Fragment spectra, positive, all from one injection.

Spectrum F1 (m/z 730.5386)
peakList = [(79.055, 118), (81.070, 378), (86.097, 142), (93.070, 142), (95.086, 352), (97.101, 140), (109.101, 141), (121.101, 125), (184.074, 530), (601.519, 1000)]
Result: Composition C40H77NO8P+; not identified further. Class: Glycerophospholipids. Eluted at 5.5 min.
Peak formulas, by exact mass: 601.519 C39H69O4+; 184.074 C5H15NO4P+; 121.101 C9H13+; 109.101 C8H13+; 97.101 C7H13+; 95.086 C7H11+; 93.070 C7H9+; 86.097 C5H12N+; 81.070 C6H9+; 79.055 C6H7+

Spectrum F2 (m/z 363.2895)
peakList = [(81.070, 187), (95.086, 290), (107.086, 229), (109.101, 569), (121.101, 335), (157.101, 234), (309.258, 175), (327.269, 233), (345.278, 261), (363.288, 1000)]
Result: Composition C23H39O3+; not identified further. Eluted at 5.4 min.
Peak formulas, by exact mass: 363.288 C23H39O3+ precursor; 345.278 C23H37O2+; 327.269 C23H35O+; 309.258 C23H33+; 157.101 C12H13+; 121.101 C9H13+; 109.101 C8H13+; 107.086 C8H11+; 95.086 C7H11+; 81.070 C6H9+

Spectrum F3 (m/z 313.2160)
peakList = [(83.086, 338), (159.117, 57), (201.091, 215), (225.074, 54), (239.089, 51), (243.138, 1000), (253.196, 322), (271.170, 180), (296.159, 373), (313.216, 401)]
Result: Composition C21H29O2+; not identified further. Eluted at 5.5 min.
Chance of each structure for C21H28O2 [M+H]+: COc1cc2c(OC)cc3c(c2cc1C(C)C)CCCC3(C)C, p=7%; COc1cc2c3c(cc(OC)c2cc1C(C)C)C(C)(C)CCC3, p=5%; COc1c(C(C)C)cc2ccc3c(c2c1OC)CCCC3(C)C, p=5%; COc1cc2c(cc1C(C)C)C(=O)C=C1C(C)(C)CCCC12C, p=3%; other, p=80%
Peak formulas, by exact mass: 313.216 C21H29O2+ precursor; 271.170 C18H23O2+; 253.196 C19H25+; 243.138 C16H19O2+; 201.091 C13H13O2+; 159.117 C12H15+; 83.086 C6H11+

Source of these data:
The study covers: Pseudomonas, Bacillus, Melon
Instrument: Q Exactive
Treatment: Bacillus FZB42
Material: soil
Data set: bacterized plants
